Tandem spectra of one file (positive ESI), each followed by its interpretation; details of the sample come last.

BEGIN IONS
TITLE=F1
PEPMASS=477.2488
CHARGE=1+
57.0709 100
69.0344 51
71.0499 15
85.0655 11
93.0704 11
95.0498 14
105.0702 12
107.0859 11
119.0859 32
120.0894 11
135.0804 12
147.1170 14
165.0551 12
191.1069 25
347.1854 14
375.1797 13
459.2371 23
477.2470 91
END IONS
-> The ion is C26H37O8+. Confidence 0.93. tR 3.9 min.
Assigned peaks: 57.0709 = C4H9+; 69.0344 = C4H5O+; 71.0499 = C4H7O+; 85.0655 = C5H9O+; 93.0704 = C7H9+; 95.0498 = C6H7O+; 105.0702 = C8H9+; 107.0859 = C8H11+; 119.0859 = C9H11+; 135.0804 = C9H11O+; 147.1170 = C11H15+; 165.0551 = C9H9O3+; 191.1069 = C12H15O2+; 347.1854 = C20H27O5+; 375.1797 = C21H27O6+; 459.2371 = C26H35O7+ (H2O lost); 477.2470 = C26H37O8+ precursor

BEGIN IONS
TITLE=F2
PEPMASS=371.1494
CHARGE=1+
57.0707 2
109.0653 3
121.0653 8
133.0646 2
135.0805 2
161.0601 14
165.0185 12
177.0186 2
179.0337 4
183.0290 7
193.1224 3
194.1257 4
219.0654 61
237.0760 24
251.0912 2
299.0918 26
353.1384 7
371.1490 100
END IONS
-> The ion is C21H23O6+. Confidence 1.00. tR 3.9 min.
Assigned peaks: 109.0653 = C7H9O+; 121.0653 = C8H9O+; 161.0601 = C10H9O2+; 165.0185 = C8H5O4+; 179.0337 = C9H7O4+; 183.0290 = C8H7O5+; 193.1224 = C12H17O2+; 219.0654 = C12H11O4+; 237.0760 = C12H13O5+; 299.0918 = C17H15O5+ (C4H8O lost); 353.1384 = C21H21O5+ (H2O lost); 371.1490 = C21H23O6+ precursor

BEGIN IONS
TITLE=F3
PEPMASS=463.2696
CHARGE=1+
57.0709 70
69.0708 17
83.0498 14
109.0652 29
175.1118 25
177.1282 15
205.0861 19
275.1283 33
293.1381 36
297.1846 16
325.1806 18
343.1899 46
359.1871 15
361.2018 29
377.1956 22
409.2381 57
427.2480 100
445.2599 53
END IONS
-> The ion is C26H39O7+. Confidence 0.99. tR 3.9 min.
Assigned peaks: 57.0709 = C4H9+; 69.0708 = C5H9+; 83.0498 = C5H7O+; 109.0652 = C7H9O+; 175.1118 = C12H15O+; 177.1282 = C12H17O+; 205.0861 = C12H13O3+; 275.1283 = C16H19O4+; 293.1381 = C16H21O5+; 297.1846 = C20H25O2+; 343.1899 = C21H27O4+; 359.1871 = C21H27O5+; 361.2018 = C21H29O5+; 377.1956 = C21H29O6+ (C5H10O lost); 409.2381 = C26H33O4+ (3 H2O lost); 427.2480 = C26H35O5+ (2 H2O lost); 445.2599 = C26H37O6+ (H2O lost)

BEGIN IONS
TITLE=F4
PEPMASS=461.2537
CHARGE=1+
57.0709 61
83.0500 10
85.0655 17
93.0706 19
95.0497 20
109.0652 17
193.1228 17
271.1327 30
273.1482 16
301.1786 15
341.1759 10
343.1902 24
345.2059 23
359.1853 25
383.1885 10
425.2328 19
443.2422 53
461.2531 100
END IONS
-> The ion is C26H37O7+. Confidence 0.96. tR 3.8 min.
Assigned peaks: 57.0709 = C4H9+; 83.0500 = C5H7O+; 85.0655 = C5H9O+; 93.0706 = C7H9+; 95.0497 = C6H7O+; 109.0652 = C7H9O+; 193.1228 = C12H17O2+; 271.1327 = C17H19O3+; 273.1482 = C17H21O3+; 341.1759 = C21H25O4+; 343.1902 = C21H27O4+; 345.2059 = C21H29O4+; 359.1853 = C21H27O5+; 383.1885 = C23H27O5+ (C3H10O2 lost); 425.2328 = C26H33O5+ (2 H2O lost); 443.2422 = C26H35O6+ (H2O lost); 461.2531 = C26H37O7+ precursor

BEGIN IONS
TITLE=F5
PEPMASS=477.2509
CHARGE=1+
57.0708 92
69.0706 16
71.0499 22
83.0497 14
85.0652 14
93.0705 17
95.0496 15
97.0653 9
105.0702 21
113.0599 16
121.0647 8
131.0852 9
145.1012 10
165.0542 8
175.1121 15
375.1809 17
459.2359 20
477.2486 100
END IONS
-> The ion is C26H37O8+. Confidence 0.93. tR 4.0 min.
Assigned peaks: 57.0708 = C4H9+; 69.0706 = C5H9+; 71.0499 = C4H7O+; 83.0497 = C5H7O+; 85.0652 = C5H9O+; 93.0705 = C7H9+; 95.0496 = C6H7O+; 97.0653 = C6H9O+; 105.0702 = C8H9+; 113.0599 = C6H9O2+; 121.0647 = C8H9O+; 131.0852 = C10H11+; 145.1012 = C11H13+; 165.0542 = C9H9O3+; 175.1121 = C12H15O+; 375.1809 = C21H27O6+; 477.2486 = C26H37O8+ precursor

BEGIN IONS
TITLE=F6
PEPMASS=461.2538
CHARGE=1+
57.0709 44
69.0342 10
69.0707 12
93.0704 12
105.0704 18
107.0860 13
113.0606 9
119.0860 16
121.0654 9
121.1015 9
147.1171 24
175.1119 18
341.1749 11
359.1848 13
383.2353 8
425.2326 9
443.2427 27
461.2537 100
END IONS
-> The ion is C26H37O7+. Confidence 0.99. tR 3.9 min.
Assigned peaks: 57.0709 = C4H9+; 69.0342 = C4H5O+; 69.0707 = C5H9+; 93.0704 = C7H9+; 105.0704 = C8H9+; 107.0860 = C8H11+; 113.0606 = C6H9O2+; 119.0860 = C9H11+; 121.0654 = C8H9O+; 121.1015 = C9H13+; 147.1171 = C11H15+; 175.1119 = C12H15O+; 341.1749 = C21H25O4+; 359.1848 = C21H27O5+; 425.2326 = C26H33O5+ (2 H2O lost); 443.2427 = C26H35O6+ (H2O lost); 461.2537 = C26H37O7+ precursor

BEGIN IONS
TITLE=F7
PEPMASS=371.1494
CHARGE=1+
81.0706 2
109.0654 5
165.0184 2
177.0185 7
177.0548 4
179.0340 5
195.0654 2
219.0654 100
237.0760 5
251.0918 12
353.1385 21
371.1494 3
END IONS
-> The ion is C21H23O6+. Confidence 1.00. tR 3.9 min.
Assigned peaks: 109.0654 = C7H9O+; 177.0185 = C9H5O4+; 179.0340 = C9H7O4+; 219.0654 = C12H11O4+; 237.0760 = C12H13O5+; 251.0918 = C13H15O5+; 353.1385 = C21H21O5+ (H2O lost); 371.1494 = C21H23O6+ precursor

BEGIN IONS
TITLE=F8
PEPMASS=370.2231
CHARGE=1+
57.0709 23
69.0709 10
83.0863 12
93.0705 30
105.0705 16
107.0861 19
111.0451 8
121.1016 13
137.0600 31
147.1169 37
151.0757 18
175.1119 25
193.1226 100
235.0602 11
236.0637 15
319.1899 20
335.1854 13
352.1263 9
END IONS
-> Ion C19H32NO6+, likely [M+NH4]+ of C19H28O6; structure open. Confidence 0.97. tR 3.9 min.
Assigned peaks: 57.0709 = C4H9+; 69.0709 = C5H9+; 83.0863 = C6H11+; 93.0705 = C7H9+; 105.0705 = C8H9+; 107.0861 = C8H11+; 111.0451 = C6H7O2+; 121.1016 = C9H13+; 137.0600 = C8H9O2+; 147.1169 = C11H15+; 151.0757 = C9H11O2+; 175.1119 = C12H15O+; 193.1226 = C12H17O2+; 335.1854 = C19H27O5+ (H2O + NH3 lost)

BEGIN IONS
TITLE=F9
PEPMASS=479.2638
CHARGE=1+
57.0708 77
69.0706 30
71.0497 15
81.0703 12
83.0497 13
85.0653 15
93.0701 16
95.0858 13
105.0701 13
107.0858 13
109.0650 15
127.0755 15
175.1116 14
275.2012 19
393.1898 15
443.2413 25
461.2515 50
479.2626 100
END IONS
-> The ion is C26H39O8+. Confidence 0.97. tR 4.0 min.
Assigned peaks: 57.0708 = C4H9+; 69.0706 = C5H9+; 71.0497 = C4H7O+; 81.0703 = C6H9+; 83.0497 = C5H7O+; 85.0653 = C5H9O+; 93.0701 = C7H9+; 95.0858 = C7H11+; 105.0701 = C8H9+; 107.0858 = C8H11+; 109.0650 = C7H9O+; 127.0755 = C7H11O2+; 175.1116 = C12H15O+; 275.2012 = C18H27O2+; 393.1898 = C21H29O7+ (C5H10O lost); 443.2413 = C26H35O6+ (2 H2O lost); 479.2626 = C26H39O8+ precursor

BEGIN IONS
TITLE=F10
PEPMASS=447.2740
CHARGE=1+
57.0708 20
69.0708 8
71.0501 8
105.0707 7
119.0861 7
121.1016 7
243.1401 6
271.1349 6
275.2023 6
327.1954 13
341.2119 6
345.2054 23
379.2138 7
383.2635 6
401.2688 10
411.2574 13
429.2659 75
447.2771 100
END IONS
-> The ion is C26H39O6+. Confidence 1.00. tR 4.0 min.
Assigned peaks: 57.0708 = C4H9+; 69.0708 = C5H9+; 71.0501 = C4H7O+; 105.0707 = C8H9+; 119.0861 = C9H11+; 121.1016 = C9H13+; 243.1401 = C16H19O2+; 271.1349 = C17H19O3+; 275.2023 = C18H27O2+; 327.1954 = C21H27O3+; 341.2119 = C22H29O3+; 345.2054 = C21H29O4+; 379.2138 = C21H31O6+ (C5H8 lost); 401.2688 = C25H37O4+ (CH2O2 lost); 429.2659 = C26H37O5+ (H2O lost); 447.2771 = C26H39O6+ precursor

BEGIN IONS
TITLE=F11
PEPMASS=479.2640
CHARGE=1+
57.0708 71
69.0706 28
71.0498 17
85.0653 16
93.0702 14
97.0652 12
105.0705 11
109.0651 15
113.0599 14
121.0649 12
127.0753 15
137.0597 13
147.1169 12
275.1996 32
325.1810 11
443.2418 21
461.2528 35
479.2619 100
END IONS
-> The ion is C26H39O8+. Confidence 0.97. tR 4.0 min.
Assigned peaks: 57.0708 = C4H9+; 69.0706 = C5H9+; 71.0498 = C4H7O+; 85.0653 = C5H9O+; 93.0702 = C7H9+; 97.0652 = C6H9O+; 105.0705 = C8H9+; 109.0651 = C7H9O+; 113.0599 = C6H9O2+; 121.0649 = C8H9O+; 127.0753 = C7H11O2+; 137.0597 = C8H9O2+; 147.1169 = C11H15+; 443.2418 = C26H35O6+ (2 H2O lost); 461.2528 = C26H37O7+ (H2O lost); 479.2619 = C26H39O8+ precursor

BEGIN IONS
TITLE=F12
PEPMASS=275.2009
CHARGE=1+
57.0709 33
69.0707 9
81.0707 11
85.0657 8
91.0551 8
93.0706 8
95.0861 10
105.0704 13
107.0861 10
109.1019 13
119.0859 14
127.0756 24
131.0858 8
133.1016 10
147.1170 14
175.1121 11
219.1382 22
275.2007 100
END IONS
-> The ion is C18H27O2+. Confidence 1.00. tR 3.9 min.
Assigned peaks: 57.0709 = C4H9+; 69.0707 = C5H9+; 81.0707 = C6H9+; 85.0657 = C5H9O+; 91.0551 = C7H7+; 93.0706 = C7H9+; 95.0861 = C7H11+; 105.0704 = C8H9+; 107.0861 = C8H11+; 109.1019 = C8H13+; 119.0859 = C9H11+; 127.0756 = C7H11O2+; 131.0858 = C10H11+; 133.1016 = C10H13+; 147.1170 = C11H15+; 175.1121 = C12H15O+; 219.1382 = C14H19O2+ (C4H8 lost); 275.2007 = C18H27O2+ precursor

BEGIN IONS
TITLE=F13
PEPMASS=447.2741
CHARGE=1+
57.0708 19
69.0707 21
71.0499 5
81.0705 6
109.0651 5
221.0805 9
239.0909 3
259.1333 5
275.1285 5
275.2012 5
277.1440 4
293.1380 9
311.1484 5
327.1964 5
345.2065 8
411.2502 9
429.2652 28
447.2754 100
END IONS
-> The ion is C26H39O6+. Confidence 0.98. tR 4.0 min.
Assigned peaks: 57.0708 = C4H9+; 69.0707 = C5H9+; 71.0499 = C4H7O+; 81.0705 = C6H9+; 109.0651 = C7H9O+; 221.0805 = C12H13O4+; 239.0909 = C12H15O5+; 259.1333 = C16H19O3+; 275.1285 = C16H19O4+; 275.2012 = C18H27O2+; 277.1440 = C16H21O4+; 293.1380 = C16H21O5+; 311.1484 = C16H23O6+; 327.1964 = C21H27O3+; 345.2065 = C21H29O4+; 429.2652 = C26H37O5+ (H2O lost); 447.2754 = C26H39O6+ precursor

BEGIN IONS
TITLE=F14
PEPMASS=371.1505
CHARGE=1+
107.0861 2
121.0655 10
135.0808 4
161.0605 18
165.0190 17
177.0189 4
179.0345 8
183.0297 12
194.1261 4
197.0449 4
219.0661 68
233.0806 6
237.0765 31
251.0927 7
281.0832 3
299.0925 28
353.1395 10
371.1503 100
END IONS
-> Ion C21H23O6+, likely [M+H]+ of C21H22O6; structure open. Confidence 0.93. tR 4.0 min.
Assigned peaks: 121.0655 = C8H9O+; 135.0808 = C9H11O+; 161.0605 = C10H9O2+; 165.0190 = C8H5O4+; 177.0189 = C9H5O4+; 179.0345 = C9H7O4+; 183.0297 = C8H7O5+; 197.0449 = C9H9O5+; 219.0661 = C12H11O4+; 233.0806 = C13H13O4+; 237.0765 = C12H13O5+; 251.0927 = C13H15O5+; 281.0832 = C17H13O4+ (C4H10O2 lost); 299.0925 = C17H15O5+ (C4H8O lost); 353.1395 = C21H21O5+ (H2O lost); 371.1503 = C21H23O6+ precursor

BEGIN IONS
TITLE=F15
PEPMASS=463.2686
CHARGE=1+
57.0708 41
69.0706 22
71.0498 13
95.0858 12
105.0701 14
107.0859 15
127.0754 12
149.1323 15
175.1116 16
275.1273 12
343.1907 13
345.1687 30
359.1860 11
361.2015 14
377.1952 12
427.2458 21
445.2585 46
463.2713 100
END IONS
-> The ion is C26H39O7+. Confidence 0.99. tR 4.0 min.
Assigned peaks: 57.0708 = C4H9+; 69.0706 = C5H9+; 71.0498 = C4H7O+; 95.0858 = C7H11+; 105.0701 = C8H9+; 107.0859 = C8H11+; 127.0754 = C7H11O2+; 149.1323 = C11H17+; 175.1116 = C12H15O+; 275.1273 = C16H19O4+; 343.1907 = C21H27O4+; 345.1687 = C20H25O5+; 359.1860 = C21H27O5+; 361.2015 = C21H29O5+; 377.1952 = C21H29O6+ (C5H10O lost); 445.2585 = C26H37O6+ (H2O lost); 463.2713 = C26H39O7+ precursor

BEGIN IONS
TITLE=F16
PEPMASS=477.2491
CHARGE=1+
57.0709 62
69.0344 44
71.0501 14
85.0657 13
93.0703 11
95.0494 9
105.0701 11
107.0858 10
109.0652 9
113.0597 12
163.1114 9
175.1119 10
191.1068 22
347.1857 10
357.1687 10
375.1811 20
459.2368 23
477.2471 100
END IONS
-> The ion is C26H37O8+. Confidence 0.93. tR 3.9 min.
Assigned peaks: 57.0709 = C4H9+; 69.0344 = C4H5O+; 71.0501 = C4H7O+; 85.0657 = C5H9O+; 93.0703 = C7H9+; 95.0494 = C6H7O+; 105.0701 = C8H9+; 107.0858 = C8H11+; 109.0652 = C7H9O+; 113.0597 = C6H9O2+; 163.1114 = C11H15O+; 175.1119 = C12H15O+; 191.1068 = C12H15O2+; 347.1857 = C20H27O5+; 357.1687 = C21H25O5+; 375.1811 = C21H27O6+; 459.2368 = C26H35O7+ (H2O lost); 477.2471 = C26H37O8+ precursor

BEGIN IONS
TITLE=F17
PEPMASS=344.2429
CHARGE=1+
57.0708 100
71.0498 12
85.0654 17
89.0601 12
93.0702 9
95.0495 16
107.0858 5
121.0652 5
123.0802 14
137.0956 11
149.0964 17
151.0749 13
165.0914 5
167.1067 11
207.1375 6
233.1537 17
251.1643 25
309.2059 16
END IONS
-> Ion C18H34NO5+, likely [M+NH4]+ of C18H30O5; structure open. Confidence 0.94. tR 4.1 min.
Assigned peaks: 57.0708 = C4H9+; 71.0498 = C4H7O+; 85.0654 = C5H9O+; 93.0702 = C7H9+; 95.0495 = C6H7O+; 107.0858 = C8H11+; 121.0652 = C8H9O+; 123.0802 = C8H11O+; 137.0956 = C9H13O+; 149.0964 = C10H13O+; 151.0749 = C9H11O2+; 165.0914 = C10H13O2+; 167.1067 = C10H15O2+; 233.1537 = C15H21O2+; 251.1643 = C15H23O3+ (C3H11NO2 lost); 309.2059 = C18H29O4+ (H2O + NH3 lost)

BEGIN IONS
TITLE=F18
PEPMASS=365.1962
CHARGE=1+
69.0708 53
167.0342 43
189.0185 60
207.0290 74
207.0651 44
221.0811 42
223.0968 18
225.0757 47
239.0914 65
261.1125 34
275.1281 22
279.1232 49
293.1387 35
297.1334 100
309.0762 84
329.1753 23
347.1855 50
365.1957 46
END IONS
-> Ion C20H29O6+, likely [M+H]+ of C20H28O6; structure open. Confidence 0.91. tR 3.9 min.
Candidates for C20H28O6 [M+H]+, with the chance of each: CC(C)=CCC1(O)C(=O)C(C(=O)C(C)C)=C(O)C2=C1OC(C(C)(C)O)C2, p=0.21; CC(C)=CCC1(O)C(=O)C(C(=O)C(C)C)=C(O)C2=C1OC(C)(C)C(O)C2, p=0.15; CC(C)=CCC(=O)C1(O)C(=O)C(C(=O)C(C)C)=C(O)C1(O)CC=C(C)C, p=0.03; not listed, p=0.61
Assigned peaks: 69.0708 = C5H9+; 167.0342 = C8H7O4+; 207.0290 = C10H7O5+; 207.0651 = C11H11O4+; 221.0811 = C12H13O4+; 223.0968 = C12H15O4+; 225.0757 = C11H13O5+; 239.0914 = C12H15O5+; 261.1125 = C15H17O4+; 275.1281 = C16H19O4+ (C4H10O2 lost); 279.1232 = C15H19O5+ (C5H10O lost); 293.1387 = C16H21O5+ (C4H8O lost); 297.1334 = C15H21O6+ (C5H8 lost); 329.1753 = C20H25O4+ (2 H2O lost); 347.1855 = C20H27O5+ (H2O lost); 365.1957 = C20H29O6+ precursor

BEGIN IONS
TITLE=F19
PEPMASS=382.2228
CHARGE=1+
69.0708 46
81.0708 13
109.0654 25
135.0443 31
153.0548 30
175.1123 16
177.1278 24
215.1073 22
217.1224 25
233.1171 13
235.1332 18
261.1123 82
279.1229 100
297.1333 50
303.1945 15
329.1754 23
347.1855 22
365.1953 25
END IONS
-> Ion C20H32NO6+, likely [M+NH4]+ of C20H28O6; structure open. Confidence 0.98. tR 3.9 min.
Assigned peaks: 69.0708 = C5H9+; 81.0708 = C6H9+; 109.0654 = C7H9O+; 135.0443 = C8H7O2+; 153.0548 = C8H9O3+; 175.1123 = C12H15O+; 177.1278 = C12H17O+; 217.1224 = C14H17O2+; 233.1171 = C14H17O3+; 235.1332 = C14H19O3+; 279.1229 = C15H19O5+; 297.1333 = C15H21O6+ (C5H11N lost); 303.1945 = C19H27O3+ (CH5NO3 lost); 329.1754 = C20H25O4+ (2 H2O + NH3 lost); 347.1855 = C20H27O5+ (H2O + NH3 lost); 365.1953 = C20H29O6+ (NH3 lost)

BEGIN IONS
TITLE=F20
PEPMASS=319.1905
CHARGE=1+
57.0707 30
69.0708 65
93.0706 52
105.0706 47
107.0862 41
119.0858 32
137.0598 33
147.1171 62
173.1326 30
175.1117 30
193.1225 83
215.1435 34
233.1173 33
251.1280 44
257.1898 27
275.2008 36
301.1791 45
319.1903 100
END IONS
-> The ion is C19H27O4+. Confidence 0.99. tR 3.9 min.
Assigned peaks: 57.0707 = C4H9+; 69.0708 = C5H9+; 93.0706 = C7H9+; 105.0706 = C8H9+; 107.0862 = C8H11+; 119.0858 = C9H11+; 137.0598 = C8H9O2+; 147.1171 = C11H15+; 173.1326 = C13H17+; 175.1117 = C12H15O+; 193.1225 = C12H17O2+; 215.1435 = C15H19O+; 233.1173 = C14H17O3+ (C5H10O lost); 251.1280 = C14H19O4+ (C5H8 lost); 257.1898 = C18H25O+ (CH2O3 lost); 275.2008 = C18H27O2+ (CO2 lost); 301.1791 = C19H25O3+ (H2O lost); 319.1903 = C19H27O4+ precursor

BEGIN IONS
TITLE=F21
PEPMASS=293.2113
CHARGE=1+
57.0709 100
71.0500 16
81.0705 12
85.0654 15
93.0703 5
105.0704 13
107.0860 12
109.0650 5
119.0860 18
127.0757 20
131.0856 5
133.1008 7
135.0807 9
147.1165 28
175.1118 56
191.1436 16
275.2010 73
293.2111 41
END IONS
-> The ion is C18H29O3+. Confidence 1.00. tR 4.0 min.
Assigned peaks: 57.0709 = C4H9+; 71.0500 = C4H7O+; 81.0705 = C6H9+; 85.0654 = C5H9O+; 93.0703 = C7H9+; 105.0704 = C8H9+; 107.0860 = C8H11+; 109.0650 = C7H9O+; 119.0860 = C9H11+; 127.0757 = C7H11O2+; 131.0856 = C10H11+; 133.1008 = C10H13+; 135.0807 = C9H11O+; 147.1165 = C11H15+; 175.1118 = C12H15O+; 191.1436 = C13H19O+; 275.2010 = C18H27O2+ (H2O lost); 293.2111 = C18H29O3+ precursor

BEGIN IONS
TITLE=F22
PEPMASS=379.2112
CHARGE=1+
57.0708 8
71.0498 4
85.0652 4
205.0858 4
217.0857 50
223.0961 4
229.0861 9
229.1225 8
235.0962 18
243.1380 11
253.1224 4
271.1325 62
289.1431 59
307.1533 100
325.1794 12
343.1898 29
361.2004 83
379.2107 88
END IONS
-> The ion is C21H31O6+. Confidence 1.00. tR 4.0 min.
Assigned peaks: 57.0708 = C4H9+; 217.0857 = C13H13O3+; 223.0961 = C12H15O4+; 229.1225 = C15H17O2+; 235.0962 = C13H15O4+; 243.1380 = C16H19O2+; 289.1431 = C17H21O4+ (C4H10O2 lost); 307.1533 = C17H23O5+ (C4H8O lost); 325.1794 = C21H25O3+ (3 H2O lost); 343.1898 = C21H27O4+ (2 H2O lost); 361.2004 = C21H29O5+ (H2O lost); 379.2107 = C21H31O6+ precursor

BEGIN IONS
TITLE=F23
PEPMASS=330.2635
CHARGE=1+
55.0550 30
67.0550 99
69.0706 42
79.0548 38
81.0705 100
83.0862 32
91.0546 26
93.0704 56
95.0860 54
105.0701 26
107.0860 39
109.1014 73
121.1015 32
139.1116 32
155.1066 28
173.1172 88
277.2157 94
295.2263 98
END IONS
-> Ion C18H36NO4+, likely [M+NH4]+ of C18H32O4; structure open. Confidence 0.99. tR 4.0 min.
Assigned peaks: 55.0550 = C4H7+; 67.0550 = C5H7+; 69.0706 = C5H9+; 79.0548 = C6H7+; 81.0705 = C6H9+; 83.0862 = C6H11+; 91.0546 = C7H7+; 93.0704 = C7H9+; 95.0860 = C7H11+; 105.0701 = C8H9+; 107.0860 = C8H11+; 109.1014 = C8H13+; 121.1015 = C9H13+; 139.1116 = C9H15O+; 155.1066 = C9H15O2+; 173.1172 = C9H17O3+; 277.2157 = C18H29O2+ (2 H2O + NH3 lost); 295.2263 = C18H31O3+ (H2O + NH3 lost)

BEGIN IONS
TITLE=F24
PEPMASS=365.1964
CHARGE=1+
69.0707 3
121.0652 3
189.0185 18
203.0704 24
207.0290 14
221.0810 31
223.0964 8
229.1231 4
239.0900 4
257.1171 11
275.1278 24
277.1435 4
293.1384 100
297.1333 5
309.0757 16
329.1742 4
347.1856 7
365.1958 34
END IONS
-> The ion is C20H29O6+. Confidence 0.97. tR 3.8 min.
Assigned peaks: 203.0704 = C12H11O3+; 207.0290 = C10H7O5+; 221.0810 = C12H13O4+; 223.0964 = C12H15O4+; 275.1278 = C16H19O4+ (C4H10O2 lost); 293.1384 = C16H21O5+ (C4H8O lost); 297.1333 = C15H21O6+ (C5H8 lost); 347.1856 = C20H27O5+ (H2O lost); 365.1958 = C20H29O6+ precursor

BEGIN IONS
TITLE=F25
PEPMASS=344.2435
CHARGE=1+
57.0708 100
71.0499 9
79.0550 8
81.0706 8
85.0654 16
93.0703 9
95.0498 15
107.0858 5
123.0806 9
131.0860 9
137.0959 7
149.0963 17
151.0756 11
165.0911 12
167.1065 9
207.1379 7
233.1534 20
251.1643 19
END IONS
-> Ion C18H34NO5+, likely [M+NH4]+ of C18H30O5; structure open. Confidence 0.94. tR 4.0 min.
Assigned peaks: 57.0708 = C4H9+; 71.0499 = C4H7O+; 79.0550 = C6H7+; 81.0706 = C6H9+; 85.0654 = C5H9O+; 93.0703 = C7H9+; 95.0498 = C6H7O+; 107.0858 = C8H11+; 123.0806 = C8H11O+; 131.0860 = C10H11+; 137.0959 = C9H13O+; 149.0963 = C10H13O+; 151.0756 = C9H11O2+; 165.0911 = C10H13O2+; 167.1065 = C10H15O2+; 233.1534 = C15H21O2+; 251.1643 = C15H23O3+ (C3H11NO2 lost)

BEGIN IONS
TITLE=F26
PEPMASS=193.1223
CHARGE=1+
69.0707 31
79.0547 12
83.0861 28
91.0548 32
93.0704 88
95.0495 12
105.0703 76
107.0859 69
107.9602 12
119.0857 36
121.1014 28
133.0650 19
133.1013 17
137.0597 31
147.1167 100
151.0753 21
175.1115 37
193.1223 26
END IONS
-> The ion is C12H17O2+. Confidence 0.92. tR 4.0 min.
Assigned peaks: 69.0707 = C5H9+; 79.0547 = C6H7+; 83.0861 = C6H11+; 91.0548 = C7H7+; 93.0704 = C7H9+; 95.0495 = C6H7O+ (C6H10O lost); 105.0703 = C8H9+ (C4H8O2 lost); 107.0859 = C8H11+ (C4H6O2 lost); 119.0857 = C9H11+ (C3H6O2 lost); 121.1014 = C9H13+ (C3H4O2 lost); 133.0650 = C9H9O+ (C3H8O lost); 133.1013 = C10H13+ (C2H4O2 lost); 137.0597 = C8H9O2+ (C4H8 lost); 147.1167 = C11H15+ (CH2O2 lost); 151.0753 = C9H11O2+ (C3H6 lost); 175.1115 = C12H15O+ (H2O lost); 193.1223 = C12H17O2+ precursor

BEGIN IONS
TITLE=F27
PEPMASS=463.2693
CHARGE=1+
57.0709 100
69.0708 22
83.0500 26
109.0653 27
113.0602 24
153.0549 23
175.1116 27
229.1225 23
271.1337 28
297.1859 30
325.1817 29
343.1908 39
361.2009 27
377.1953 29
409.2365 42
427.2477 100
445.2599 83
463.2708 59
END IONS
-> The ion is C26H39O7+. Confidence 0.99. tR 3.9 min.
Assigned peaks: 57.0709 = C4H9+; 69.0708 = C5H9+; 83.0500 = C5H7O+; 109.0653 = C7H9O+; 113.0602 = C6H9O2+; 153.0549 = C8H9O3+; 175.1116 = C12H15O+; 229.1225 = C15H17O2+; 271.1337 = C17H19O3+; 297.1859 = C20H25O2+; 343.1908 = C21H27O4+; 361.2009 = C21H29O5+; 377.1953 = C21H29O6+ (C5H10O lost); 409.2365 = C26H33O4+ (3 H2O lost); 427.2477 = C26H35O5+ (2 H2O lost); 445.2599 = C26H37O6+ (H2O lost); 463.2708 = C26H39O7+ precursor

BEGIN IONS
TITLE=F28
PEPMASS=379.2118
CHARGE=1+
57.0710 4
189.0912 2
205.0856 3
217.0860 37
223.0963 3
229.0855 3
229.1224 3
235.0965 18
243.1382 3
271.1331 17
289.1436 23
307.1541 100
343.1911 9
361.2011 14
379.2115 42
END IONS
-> Ion C21H31O6+, likely [M+H]+ of C21H30O6; structure open. Confidence 0.75. tR 4.0 min.
Assigned peaks: 217.0860 = C13H13O3+; 235.0965 = C13H15O4+; 289.1436 = C17H21O4+ (C4H10O2 lost); 307.1541 = C17H23O5+ (C4H8O lost); 343.1911 = C21H27O4+ (2 H2O lost); 361.2011 = C21H29O5+ (H2O lost); 379.2115 = C21H31O6+ precursor

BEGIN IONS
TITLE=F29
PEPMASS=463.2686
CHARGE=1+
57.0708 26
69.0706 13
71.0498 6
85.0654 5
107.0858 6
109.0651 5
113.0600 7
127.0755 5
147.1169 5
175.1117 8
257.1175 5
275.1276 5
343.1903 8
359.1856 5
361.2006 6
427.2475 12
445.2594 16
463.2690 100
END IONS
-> The ion is C26H39O7+. Confidence 0.99. tR 4.0 min.
Assigned peaks: 57.0708 = C4H9+; 69.0706 = C5H9+; 71.0498 = C4H7O+; 85.0654 = C5H9O+; 107.0858 = C8H11+; 109.0651 = C7H9O+; 113.0600 = C6H9O2+; 127.0755 = C7H11O2+; 147.1169 = C11H15+; 175.1117 = C12H15O+; 257.1175 = C16H17O3+; 275.1276 = C16H19O4+; 343.1903 = C21H27O4+; 359.1856 = C21H27O5+; 361.2006 = C21H29O5+; 427.2475 = C26H35O5+ (2 H2O lost); 445.2594 = C26H37O6+ (H2O lost); 463.2690 = C26H39O7+ precursor

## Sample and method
Organism: Mallotus paniculatus
Mass spectrometer: Q Exactive
Method: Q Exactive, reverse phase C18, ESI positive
Material: leaves
Extract: ethyl acetate (100%)
Data set: sdiv ecometabolomics toydataset
Accession: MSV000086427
